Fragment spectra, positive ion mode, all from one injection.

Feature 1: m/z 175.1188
(60.0563,6)
(70.0652,100) C4H8N+
(72.0805,7) C4H10N+
(84.0811,4)
(116.0700,9) C5H10NO2+ from *CCCC(N)C(=O)O
(118.0858,29)
(130.0977,23) C5H12N3O+ loss of CH3NO
(158.0914,7) C6H12N3O2+ loss of NH3
(175.1170,6) precursor
Interpretation: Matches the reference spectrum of Arginine. Formula C6H14N4O2, ion [M+H]+, structure N=C(N)NCCCC(N)C(=O)O. tR 0.3 min.

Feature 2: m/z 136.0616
(92.0242,16) C4H2N3+ loss of CH4N2
(92.0491,4)
(94.0403,7) C4H4N3+ loss of CH2N2
(94.0648,5)
(110.0344,5)
(119.0347,100) C5H3N4+ loss of NH3
(120.0375,7)
(136.0616,56) precursor
Interpretation: [M+H]+, C5H5N5, Nc1ncnc2[nH]cnc12, Adenine [level 2]. tR 0.3 min.

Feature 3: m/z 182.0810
(77.0395,5) C6H5+ phenyl
(91.0543,100) C7H7+ benzyl/tropylium
(92.0574,6)
(95.0487,46) C6H7O+ from *c1ccc(O)cc1
(96.0448,4)
(97.9696,5)
(105.0440,16)
(107.0484,16) C7H7O+ hydroxybenzyl
(109.0648,6) C7H9O+ from *Cc1ccc(O)cc1
(118.0652,4) C8H8N+ loss of CH2O2 + H2O
(119.0486,65) C8H7O+ loss of CH5NO2
(120.0529,9)
(123.0438,54) C7H7O2+ loss of C2H5NO
(124.0386,7)
(135.0900,5)
(136.0753,84) C8H10NO+ tyrosine immonium
(137.0788,12)
(138.0551,8)
(147.0448,7) C9H7O2+ loss of H2O + NH3
Interpretation: C9H11NO3, seen as [M+H]+. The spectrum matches Tyrosine, NC(Cc1ccc(O)cc1)C(=O)O (MSI level 2). tR 0.4 min.

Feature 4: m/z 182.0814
(91.0539,100) C7H7+ benzyl/tropylium
(92.0586,5)
(95.0488,36) C6H7O+ from *c1ccc(O)cc1
(105.0443,8)
(107.0483,24) C7H7O+ hydroxybenzyl
(109.0654,7) C7H9O+ from *Cc1ccc(O)cc1
(118.0653,5) C8H8N+ loss of CH2O2 + H2O
(119.0487,67) C8H7O+ loss of CH5NO2
(120.0524,7)
(123.0434,53) C7H7O2+ loss of C2H5NO
(124.0446,4)
(136.0213,7)
(136.0759,78) C8H10NO+ tyrosine immonium
(137.0757,6)
(138.0547,6)
(147.0443,5) C9H7O2+ loss of H2O + NH3
Interpretation: [M+H]+, C9H11NO3, NC(Cc1ccc(O)cc1)C(=O)O, Tyrosine [level 2]. tR 0.4 min.

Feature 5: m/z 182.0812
(77.0387,4) C6H5+ phenyl
(91.0542,100) C7H7+ benzyl/tropylium
(92.0575,7)
(95.0487,49) C6H7O+ from *c1ccc(O)cc1
(96.0457,7)
(103.0537,5) C8H7+ loss of CH5NO3
(105.0444,12)
(107.0488,21) C7H7O+ hydroxybenzyl
(109.0639,6) C7H9O+ from *Cc1ccc(O)cc1
(118.0649,8) C8H8N+ loss of CH2O2 + H2O
(119.0487,69) C8H7O+ loss of CH5NO2
(120.0527,5)
(123.0438,54) C7H7O2+ loss of C2H5NO
(136.0754,80) C8H10NO+ tyrosine immonium
(137.0780,5)
(147.0438,8) C9H7O2+ loss of H2O + NH3
Interpretation: Putatively Tyrosine (C9H11NO3, [M+H]+): NC(Cc1ccc(O)cc1)C(=O)O. tR 0.4 min.

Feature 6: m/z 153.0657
(78.0377,6)
(80.0493,12) C5H6N+ loss of C2H3NO2
(84.0428,7) C4H6NO+ loss of C3H3NO
(92.0499,61) C6H6N+ loss of CH3NO2
(93.0101,5)
(95.0129,9) C5H3O2+ loss of C2H6N2
(108.0441,85) C6H6NO+ loss of CH3NO
(109.0474,5)
(110.0351,35)
(110.0595,18) C6H8NO+ loss of HNCO
(126.0538,12) C6H8NO2+ loss of HCN
(128.0473,10)
(135.0301,56)
(135.0555,5) C7H7N2O+ loss of H2O
(136.0387,100) C7H6NO2+ loss of NH3
(136.0740,6)
(137.0430,8)
(151.0609,10)
(153.0661,64)
Interpretation: N1-Methyl-2-pyridone-5-carboxamide, Cn1cc(C(N)=O)ccc1=O; C7H8N2O2, [M+H]+. No standard was run. tR 0.5 min.
Candidates for C7H8N2O2 [M+H]+, with the chance of each: N1-Methyl-2-pyridone-5-carboxamide, Cn1cc(C(N)=O)ccc1=O, p=0.93; something else, p=0.07

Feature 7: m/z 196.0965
(70.0634,7)
(84.0445,7) C4H6NO+
(84.0809,6) C5H10N+
(86.0966,7)
(96.0439,100) C5H6NO+
(101.0609,8)
(107.0494,12) C7H7O+ loss of C3H7NO2
(109.0531,5)
(126.0533,6) C6H8NO2+ loss of C4H6O
(135.0443,10) C8H7O2+ loss of C2H7NO
(135.0912,18)
(149.1057,16)
(150.9697,7)
(174.9815,9)
(179.0830,7)
(179.1204,13)
(196.0967,16) precursor
Interpretation: Ion formula C10H14NO3+; adduct and structure open. tR 0.6 min.

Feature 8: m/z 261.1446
(84.0438,12) C4H6NO+
(84.0819,13)
(86.0963,100) C5H12N+
(102.0541,5) C4H8NO2+
(110.0712,5)
(114.0651,9)
(130.0494,21) C5H8NO3+
(130.0882,5)
(136.0722,4)
(148.0598,18) C5H10NO4+
(160.0867,6)
(182.1186,8)
(200.1272,19)
Interpretation: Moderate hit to Leu-Glu, CC(C)CC(N)C(=O)NC(CCC(=O)O)C(=O)O; C11H20N2O5 as [M+H]+. The formula is firmer than the structure. tR 0.7 min.

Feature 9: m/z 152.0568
(80.0510,10)
(82.0393,4) C3H4N3+ loss of C2H2N2O
(82.0656,6)
(84.0444,9)
(92.0494,46)
(93.0082,6) C4HN2O+ loss of CH5N3
(94.0333,5)
(95.0116,6)
(107.0406,5)
(108.0438,60)
(109.0509,7) C4H5N4+ loss of HNCO
(110.0355,44) C4H4N3O+ loss of CH2N2
(110.0601,32)
(122.0237,10)
(126.0553,22)
(128.0443,15)
(134.0460,9) C5H4N5+ loss of H2O
(135.0302,100) C5H3N4O+ loss of NH3
(136.0385,92)
(152.0573,29) precursor
Interpretation: Ion formula C5H6N5O+; adduct and structure open. tR 0.7 min.

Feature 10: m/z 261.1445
(69.0702,6) C5H9+
(84.0437,14) C4H6NO+
(84.0811,10) C5H10N+
(86.0959,100) C5H12N+
(87.0992,6)
(102.0555,4) C4H8NO2+
(114.0644,6)
(130.0488,20) C5H8NO3+
(130.0861,7) C6H12NO2+
(131.0589,4)
(148.0602,21) C5H10NO4+
(182.1180,5)
(189.0049,4)
(200.1283,22)
Interpretation: Tentative: Leu-Glu (C11H20N2O5, [M+H]+), CC(C)CC(N)C(=O)NC(CCC(=O)O)C(=O)O, or a close isomer. tR 0.7 min.

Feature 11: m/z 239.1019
(84.0430,8) C4H6NO+
(84.0802,18) C5H10N+
(86.0049,9)
(86.0973,13)
(91.0536,13) C7H7+
(95.0612,7)
(110.0712,7)
(119.0490,18) C8H7O+
(123.0453,21)
(130.0848,12) C6H12NO2+
(136.0750,100) C8H10NO+
(137.0597,10)
(137.0788,7)
(147.0386,10) C4H7N2O4+ loss of C7H8
(150.0577,19)
(154.9403,8)
(162.0553,15) C9H8NO2+ loss of C2H7NO2
(165.0547,28) C9H9O3+ loss of C2H6N2O
(168.9574,7)
(186.9676,13)
(192.0895,6)
(204.9774,10)
Interpretation: Level 3: C11H14N2O4 | [M+H]+ | Gly-Tyr or isomer | NCC(=O)NC(Cc1ccc(O)cc1)C(=O)O. tR 0.7 min.

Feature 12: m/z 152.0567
(78.0333,6)
(80.0248,7) C3H2N3+ loss of C2H4N2O
(92.0491,7)
(107.0353,7) C4H3N4+ loss of CH3NO
(108.0445,12)
(109.0500,5)
(110.0345,45) C4H4N3O+ loss of CH2N2
(110.0591,11)
(122.0230,4)
(126.0536,6)
(128.0463,7)
(134.0456,6) C5H4N5+ loss of H2O
(135.0301,100) C5H3N4O+ loss of NH3
(136.0373,16)
(150.0881,5)
(152.0566,32) precursor
Interpretation: Ion formula C5H6N5O+; adduct and structure open. tR 0.7 min.

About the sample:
Species: Mus musculus
MS platform: maXis
Preparation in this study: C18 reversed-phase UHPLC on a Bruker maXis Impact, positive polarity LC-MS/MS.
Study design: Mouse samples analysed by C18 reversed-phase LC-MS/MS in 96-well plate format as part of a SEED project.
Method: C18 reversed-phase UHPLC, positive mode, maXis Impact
Project: SEED - select analysis files
